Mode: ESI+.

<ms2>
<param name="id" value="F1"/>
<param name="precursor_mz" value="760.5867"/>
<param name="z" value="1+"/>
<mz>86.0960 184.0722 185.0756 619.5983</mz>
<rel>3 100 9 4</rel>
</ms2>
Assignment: Ion C42H83NO8P+, likely [M+H]+ of C42H82NO8P; structure open. Class: Glycerophospholipids. Estimated probability 0.98. Retention time: 794 s. Energy setting: 27.
Assigned peaks: 619.5983 C41H79O3+; 184.0722 C5H15NO4P+

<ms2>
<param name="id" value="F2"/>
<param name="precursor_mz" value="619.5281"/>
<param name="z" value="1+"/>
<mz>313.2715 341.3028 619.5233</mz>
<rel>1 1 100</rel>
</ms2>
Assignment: Tentative composition C37H72NaO5+. Retention time: 795 s. Energy setting: 27.
Assigned peaks: 619.5233 C37H72NaO5+ precursor; 341.3028 C21H41O3+; 313.2715 C19H37O3+

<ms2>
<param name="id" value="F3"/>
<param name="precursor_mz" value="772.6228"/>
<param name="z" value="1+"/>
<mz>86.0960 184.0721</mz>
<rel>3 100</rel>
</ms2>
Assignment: Lipid PC O-36:2 (C44H86NO7P, [M+H]+); chains and positions are not fixed. Estimated probability 0.96. Retention time: 796 s. Energy setting: 27.
Assigned peaks: 184.0721 C5H15NO4P+

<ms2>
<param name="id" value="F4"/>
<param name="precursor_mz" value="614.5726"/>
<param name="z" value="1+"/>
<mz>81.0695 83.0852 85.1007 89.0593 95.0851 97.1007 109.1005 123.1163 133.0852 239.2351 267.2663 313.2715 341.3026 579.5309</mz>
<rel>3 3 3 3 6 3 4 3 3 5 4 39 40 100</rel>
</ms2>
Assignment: [M+NH4]+ of DG 16:0_18:0, C37H72O5 (rule-based lipid annotation). The spectrum gives chain length, not branching or attachment site. Retention time: 796 s. Energy setting: 27.
Assigned peaks: 579.5309 C37H71O4+ (loss of H2O + NH3); 341.3026 C21H41O3+; 313.2715 C19H37O3+; 239.2351 C16H31O+; 109.1005 C8H13+; 95.0851 C7H11+

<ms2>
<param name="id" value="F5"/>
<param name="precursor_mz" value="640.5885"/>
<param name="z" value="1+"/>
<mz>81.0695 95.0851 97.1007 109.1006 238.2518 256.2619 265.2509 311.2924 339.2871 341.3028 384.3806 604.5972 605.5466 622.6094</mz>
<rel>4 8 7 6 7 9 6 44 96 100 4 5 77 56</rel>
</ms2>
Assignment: diacylglycerol; DG 18:0_18:1; C39H74O5; [M+NH4]+. Chain lengths come from the fragments; sn-positions and double-bond positions are open. Retention time: 797 s. Energy setting: 27.
Assigned peaks: 605.5466 C39H73O4+ (loss of H2O + NH3); 341.3028 C21H41O3+; 339.2871 C21H39O3+; 311.2924 C20H39O2+; 265.2509 C18H33O+; 256.2619 C16H34NO+; 238.2518 C16H32N+; 109.1006 C8H13+; 97.1007 C7H13+; 95.0851 C7H11+; 81.0695 C6H9+

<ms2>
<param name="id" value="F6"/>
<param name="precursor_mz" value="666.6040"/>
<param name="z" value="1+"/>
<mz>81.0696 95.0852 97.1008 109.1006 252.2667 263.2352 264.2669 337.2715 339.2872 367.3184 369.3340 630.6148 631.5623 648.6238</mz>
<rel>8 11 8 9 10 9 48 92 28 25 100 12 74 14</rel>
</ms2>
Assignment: Ion formula C41H80NO5+; adduct and structure open. Class: Glycerolipids. Estimated probability 1.00. Retention time: 797 s. Energy setting: 27.
Assigned peaks: 631.5623 C41H75O4+ (loss of H2O + NH3); 369.3340 C23H45O3+; 367.3184 C23H43O3+; 339.2872 C21H39O3+; 337.2715 C21H37O3+; 264.2669 C18H34N+; 263.2352 C18H31O+; 252.2667 C17H34N+; 109.1006 C8H13+; 97.1008 C7H13+; 95.0852 C7H11+; 81.0696 C6H9+

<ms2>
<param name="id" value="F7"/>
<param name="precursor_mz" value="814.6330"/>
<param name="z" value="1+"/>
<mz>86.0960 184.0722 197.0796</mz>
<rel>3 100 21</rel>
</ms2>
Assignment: [M+H]+ of PC 38:2, C46H88NO8P (rule-based lipid annotation). Only the total of carbons and double bonds is known. Retention time: 797 s. Energy setting: 27.
Assigned peaks: 197.0796 C10H13O4+; 184.0722 C5H15NO4P+

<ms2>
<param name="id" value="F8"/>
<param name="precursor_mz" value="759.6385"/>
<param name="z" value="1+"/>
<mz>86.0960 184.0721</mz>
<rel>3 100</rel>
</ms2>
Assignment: Fragments are those of a sphingomyelin. Mass fits SM 38:1;O2, C43H87N2O6P, as [M+H]+. Retention time: 798 s. Energy setting: 27.
Assigned peaks: 184.0721 C5H15NO4P+

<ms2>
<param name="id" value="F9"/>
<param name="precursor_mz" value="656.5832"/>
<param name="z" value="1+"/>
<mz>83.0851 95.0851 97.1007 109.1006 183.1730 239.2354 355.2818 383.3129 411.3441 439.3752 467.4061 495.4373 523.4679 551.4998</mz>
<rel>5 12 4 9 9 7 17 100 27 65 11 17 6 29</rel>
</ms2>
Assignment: triacylglycerol; TG 36:0; C39H74O6; [M+NH4]+. Retention time: 798 s. Energy setting: 27.
Assigned peaks: 551.4998 C35H67O4+; 523.4679 C33H63O4+; 495.4373 C31H59O4+; 467.4061 C29H55O4+; 439.3752 C27H51O4+; 411.3441 C25H47O4+; 383.3129 C23H43O4+; 355.2818 C21H39O4+; 239.2354 C16H31O+; 183.1730 C12H23O+; 109.1006 C8H13+; 95.0851 C7H11+; 83.0851 C6H11+

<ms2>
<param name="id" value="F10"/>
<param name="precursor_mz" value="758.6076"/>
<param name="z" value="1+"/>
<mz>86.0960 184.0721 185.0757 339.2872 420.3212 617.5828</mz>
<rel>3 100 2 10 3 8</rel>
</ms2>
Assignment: Ion formula C43H85NO7P+; adduct and structure open. Class: Glycerophospholipids. Estimated probability 0.99. Retention time: 798 s. Energy setting: 27.
Assigned peaks: 617.5828 C41H77O3+; 339.2872 C21H39O3+; 184.0721 C5H15NO4P+

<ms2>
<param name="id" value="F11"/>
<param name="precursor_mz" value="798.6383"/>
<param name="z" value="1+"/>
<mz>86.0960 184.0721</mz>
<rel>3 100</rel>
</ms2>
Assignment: Ion C46H89NO7P+, likely [M+H]+ of C46H88NO7P; structure open. Class: Glycerophospholipids. Estimated probability 0.99. Retention time: 799 s. Energy setting: 27.
Assigned peaks: 184.0721 C5H15NO4P+

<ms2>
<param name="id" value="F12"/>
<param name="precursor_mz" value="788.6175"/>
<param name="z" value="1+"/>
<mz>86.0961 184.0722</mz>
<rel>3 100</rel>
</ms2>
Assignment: Ion C44H87NO8P+, likely [M+H]+ of C44H86NO8P; structure open. Class: Glycerophospholipids. Estimated probability 0.99. Retention time: 799 s. Energy setting: 27.
Assigned peaks: 184.0722 C5H15NO4P+

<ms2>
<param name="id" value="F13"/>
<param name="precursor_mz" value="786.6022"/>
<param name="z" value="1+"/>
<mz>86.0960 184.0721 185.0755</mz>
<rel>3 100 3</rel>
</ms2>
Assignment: Ion formula C44H85NO8P+; adduct and structure open. Class: Glycerophospholipids. Estimated probability 1.00. Retention time: 800 s. Energy setting: 27.
Assigned peaks: 184.0721 C5H15NO4P+

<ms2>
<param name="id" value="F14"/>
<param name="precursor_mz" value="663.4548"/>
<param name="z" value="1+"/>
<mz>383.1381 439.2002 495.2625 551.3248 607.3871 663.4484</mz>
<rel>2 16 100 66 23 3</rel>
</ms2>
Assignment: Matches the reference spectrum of Tris(2,4-di-tert-butylphenyl)phosphate. Formula C42H63O4P, ion [M+H]+, structure CC(C)(C)c1ccc(OP(=O)(Oc2ccc(C(C)(C)C)cc2C(C)(C)C)Oc2ccc(C(C)(C)C)cc2C(C)(C)C)c(C(C)(C)C)c1. Class: Organic acids and derivatives > Organic phosphoric acids and derivatives. Retention time: 800 s. Energy setting: 27.
Assigned peaks: 663.4484 C42H64O4P+ precursor; 607.3871 C38H56O4P+ (loss of C4H8); 551.3248 C34H48O4P+; 495.2625 C30H40O4P+; 439.2002 C26H32O4P+; 383.1381 C22H24O4P+

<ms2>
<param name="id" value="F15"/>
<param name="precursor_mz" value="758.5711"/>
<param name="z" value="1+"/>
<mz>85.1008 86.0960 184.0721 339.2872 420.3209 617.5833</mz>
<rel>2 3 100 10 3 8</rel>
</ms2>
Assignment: phosphatidylcholine; PC 34:2; C42H80NO8P; [M+H]+. Retention time: 801 s. Energy setting: 27.
Assigned peaks: 617.5833 C41H77O3+; 339.2872 C21H39O3+; 184.0721 C5H15NO4P+

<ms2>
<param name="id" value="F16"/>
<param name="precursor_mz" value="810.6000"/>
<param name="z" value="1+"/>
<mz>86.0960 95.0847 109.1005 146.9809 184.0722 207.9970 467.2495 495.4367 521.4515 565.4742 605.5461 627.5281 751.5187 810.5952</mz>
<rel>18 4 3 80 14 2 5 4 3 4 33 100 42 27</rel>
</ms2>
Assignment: Lipid PC 36:1 (C44H86NO8P, [M+Na]+); chains and positions are not fixed. This ion alone may not settle the call. Estimated probability 0.92. Retention time: 801 s. Energy setting: 27.
Assigned peaks: 810.5952 C44H86NNaO8P+ precursor; 751.5187 C41H77NaO8P+ (loss of C3H9N); 467.2495 C23H41NaO6P+; 146.9809 C2H5NaO4P+; 86.0960 C5H12N+

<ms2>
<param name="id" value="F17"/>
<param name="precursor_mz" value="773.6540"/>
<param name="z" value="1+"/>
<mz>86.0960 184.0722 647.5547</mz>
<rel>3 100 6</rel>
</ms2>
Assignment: SM 39:1;O2, C44H89N2O6P, [M+H]+; sphingomyelin by its class-specific fragments. Retention time: 802 s. Energy setting: 27.
Assigned peaks: 184.0722 C5H15NO4P+

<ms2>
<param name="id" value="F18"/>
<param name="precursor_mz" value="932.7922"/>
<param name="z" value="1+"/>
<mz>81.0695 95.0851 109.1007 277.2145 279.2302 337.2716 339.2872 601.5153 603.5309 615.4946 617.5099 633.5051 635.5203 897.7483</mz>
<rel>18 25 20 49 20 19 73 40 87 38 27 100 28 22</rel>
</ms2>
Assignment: Tentative composition C57H106NO8+. Retention time: 802 s. Energy setting: 27.
Assigned peaks: 897.7483 C57H101O7+ (loss of H2O + NH3); 635.5203 C39H71O6+; 633.5051 C39H69O6+; 617.5099 C39H69O5+; 615.4946 C39H67O5+; 603.5309 C39H71O4+; 601.5153 C39H69O4+; 339.2872 C21H39O3+; 337.2716 C21H37O3+; 279.2302 C18H31O2+; 277.2145 C18H29O2+; 109.1007 C8H13+; 95.0851 C7H11+; 81.0695 C6H9+

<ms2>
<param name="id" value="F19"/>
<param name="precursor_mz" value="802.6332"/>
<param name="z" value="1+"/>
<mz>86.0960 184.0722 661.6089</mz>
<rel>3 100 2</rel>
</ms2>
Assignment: Fragments are those of a phosphatidylcholine. Mass fits PC 37:1, C45H88NO8P, as [M+H]+. Sum composition; the individual chains are not resolved. Retention time: 802 s. Energy setting: 27.
Assigned peaks: 184.0722 C5H15NO4P+

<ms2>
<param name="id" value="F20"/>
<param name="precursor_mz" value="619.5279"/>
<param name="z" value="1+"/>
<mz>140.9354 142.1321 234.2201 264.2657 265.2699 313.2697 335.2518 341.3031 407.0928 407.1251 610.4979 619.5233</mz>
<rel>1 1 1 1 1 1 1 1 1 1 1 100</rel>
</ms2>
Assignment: No confident match or formula. Retention time: 802 s. Energy setting: 27.

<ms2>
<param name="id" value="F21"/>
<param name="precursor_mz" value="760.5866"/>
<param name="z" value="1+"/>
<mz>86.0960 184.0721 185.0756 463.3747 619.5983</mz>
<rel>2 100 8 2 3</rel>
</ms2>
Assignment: Ion C42H83NO8P+, likely [M+H]+ of C42H82NO8P; structure open. Class: Glycerophospholipids. Estimated probability 0.98. Retention time: 803 s. Energy setting: 27.
Assigned peaks: 184.0721 C5H15NO4P+

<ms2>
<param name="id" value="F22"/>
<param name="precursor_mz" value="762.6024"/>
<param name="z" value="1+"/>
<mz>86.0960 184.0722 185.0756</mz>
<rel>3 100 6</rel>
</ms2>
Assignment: Fragments are those of a phosphatidylcholine. Mass fits PC 34:0, C42H84NO8P, as [M+H]+. Retention time: 803 s. Energy setting: 27.
Assigned peaks: 184.0722 C5H15NO4P+

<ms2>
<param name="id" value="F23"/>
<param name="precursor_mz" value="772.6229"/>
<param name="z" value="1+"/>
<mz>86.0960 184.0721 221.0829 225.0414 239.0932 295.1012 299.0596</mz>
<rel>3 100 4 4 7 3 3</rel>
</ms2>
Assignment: [M+H]+ of PC O-36:2, C44H86NO7P (rule-based lipid annotation). Sum composition; the individual chains are not resolved. Retention time: 804 s. Energy setting: 27.
Assigned peaks: 184.0721 C5H15NO4P+

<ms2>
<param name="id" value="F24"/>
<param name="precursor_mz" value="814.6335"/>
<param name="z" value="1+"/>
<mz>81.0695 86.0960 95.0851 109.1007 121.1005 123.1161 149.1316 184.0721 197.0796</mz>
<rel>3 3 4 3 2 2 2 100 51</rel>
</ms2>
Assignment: Ion C46H89NO8P+, likely [M+H]+ of C46H88NO8P; structure open. Class: Glycerophospholipids. Estimated probability 0.94. Retention time: 805 s. Energy setting: 27.
Assigned peaks: 197.0796 C10H13O4+; 184.0721 C5H15NO4P+

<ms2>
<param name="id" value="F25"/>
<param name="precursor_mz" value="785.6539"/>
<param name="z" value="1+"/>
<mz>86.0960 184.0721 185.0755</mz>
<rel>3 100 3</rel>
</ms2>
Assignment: Fragments are those of a sphingomyelin. Mass fits SM 40:2;O2, C45H89N2O6P, as [M+H]+. Sum composition; the individual chains are not resolved. Retention time: 805 s. Energy setting: 27.
Assigned peaks: 184.0721 C5H15NO4P+

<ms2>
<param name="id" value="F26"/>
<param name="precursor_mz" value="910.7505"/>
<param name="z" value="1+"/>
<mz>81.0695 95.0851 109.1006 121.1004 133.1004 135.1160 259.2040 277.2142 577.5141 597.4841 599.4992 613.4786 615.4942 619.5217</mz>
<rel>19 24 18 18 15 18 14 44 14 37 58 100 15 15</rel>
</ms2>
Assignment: Tentative composition C57H100NO7+. Retention time: 806 s. Energy setting: 27.
Assigned peaks: 619.5217 C39H71O5+; 615.4942 C39H67O5+; 613.4786 C39H65O5+; 599.4992 C39H67O4+; 597.4841 C39H65O4+; 577.5141 C37H69O4+; 277.2142 C18H29O2+; 259.2040 C18H27O+; 135.1160 C10H15+; 133.1004 C10H13+; 121.1004 C9H13+; 109.1006 C8H13+; 95.0851 C7H11+; 81.0695 C6H9+

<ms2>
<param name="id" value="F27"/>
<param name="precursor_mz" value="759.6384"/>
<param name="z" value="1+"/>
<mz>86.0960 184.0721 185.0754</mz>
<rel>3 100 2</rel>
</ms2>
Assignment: Lipid SM 38:1;O2 (C43H87N2O6P, [M+H]+); chains and positions are not fixed. Estimated probability 1.00. Retention time: 806 s. Energy setting: 27.
Assigned peaks: 184.0721 C5H15NO4P+

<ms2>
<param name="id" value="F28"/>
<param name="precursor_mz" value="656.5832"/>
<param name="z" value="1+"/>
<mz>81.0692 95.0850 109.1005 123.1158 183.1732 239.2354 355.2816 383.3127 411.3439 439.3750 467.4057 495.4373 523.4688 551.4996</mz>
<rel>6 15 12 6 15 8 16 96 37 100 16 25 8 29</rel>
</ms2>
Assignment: triacylglycerol; TG 36:0; C39H74O6; [M+NH4]+. Only the total of carbons and double bonds is known. Retention time: 807 s. Energy setting: 27.
Assigned peaks: 551.4996 C35H67O4+; 523.4688 C33H63O4+; 495.4373 C31H59O4+; 467.4057 C29H55O4+; 439.3750 C27H51O4+; 411.3439 C25H47O4+; 383.3127 C23H43O4+; 355.2816 C21H39O4+; 239.2354 C16H31O+; 183.1732 C12H23O+; 123.1158 C9H15+; 109.1005 C8H13+; 95.0850 C7H11+; 81.0692 C6H9+

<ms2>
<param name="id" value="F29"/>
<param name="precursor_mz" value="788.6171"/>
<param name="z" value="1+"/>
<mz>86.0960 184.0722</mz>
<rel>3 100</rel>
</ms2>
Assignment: Ion C44H87NO8P+, likely [M+H]+ of C44H86NO8P; structure open. Class: Glycerophospholipids. Estimated probability 0.99. Retention time: 807 s. Energy setting: 27.
Assigned peaks: 184.0722 C5H15NO4P+

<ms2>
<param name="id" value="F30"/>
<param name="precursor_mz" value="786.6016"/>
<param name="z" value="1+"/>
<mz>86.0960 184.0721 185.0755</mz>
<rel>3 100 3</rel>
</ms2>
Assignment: Ion formula C44H85NO8P+; adduct and structure open. Class: Glycerophospholipids. Estimated probability 1.00. Retention time: 807 s. Energy setting: 27.
Assigned peaks: 184.0721 C5H15NO4P+

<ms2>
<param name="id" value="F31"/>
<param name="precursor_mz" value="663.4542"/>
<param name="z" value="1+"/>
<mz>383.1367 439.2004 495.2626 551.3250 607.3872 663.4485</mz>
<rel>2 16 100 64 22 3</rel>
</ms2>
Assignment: Putatively Tris(2,4-di-tert-butylphenyl)phosphate (C42H63O4P, [M+H]+): CC(C)(C)c1ccc(OP(=O)(Oc2ccc(C(C)(C)C)cc2C(C)(C)C)Oc2ccc(C(C)(C)C)cc2C(C)(C)C)c(C(C)(C)C)c1. Compound class: Organic acids and derivatives > Organic phosphoric acids and derivatives. Retention time: 807 s. Energy setting: 27.
Assigned peaks: 663.4485 C42H64O4P+ precursor; 607.3872 C38H56O4P+ (loss of C4H8); 551.3250 C34H48O4P+; 495.2626 C30H40O4P+; 439.2004 C26H32O4P+; 383.1367 C22H24O4P+

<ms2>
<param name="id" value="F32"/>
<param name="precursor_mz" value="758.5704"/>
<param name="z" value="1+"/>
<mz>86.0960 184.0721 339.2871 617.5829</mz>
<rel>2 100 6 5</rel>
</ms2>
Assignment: Lipid: PC 34:2 (C42H80NO8P, [M+H]+). Sum composition; the individual chains are not resolved. Retention time: 808 s. Energy setting: 27.
Assigned peaks: 617.5829 C41H77O3+; 339.2871 C21H39O3+; 184.0721 C5H15NO4P+

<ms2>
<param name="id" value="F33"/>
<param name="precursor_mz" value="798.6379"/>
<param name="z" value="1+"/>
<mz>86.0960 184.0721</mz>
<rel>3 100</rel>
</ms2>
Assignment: Ion C46H89NO7P+, likely [M+H]+ of C46H88NO7P; structure open. Class: Glycerophospholipids. Estimated probability 0.99. Retention time: 808 s. Energy setting: 27.
Assigned peaks: 184.0721 C5H15NO4P+

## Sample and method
Source: Helicoverpa armigera
Instrument: Thermo Fusion Tribrid Orbitrap
Medium: artificial diet
Material: whole larvae
Treatment: artificial diet (control)
Time: mid response (12-24 h)
Method: positive mode
Sample: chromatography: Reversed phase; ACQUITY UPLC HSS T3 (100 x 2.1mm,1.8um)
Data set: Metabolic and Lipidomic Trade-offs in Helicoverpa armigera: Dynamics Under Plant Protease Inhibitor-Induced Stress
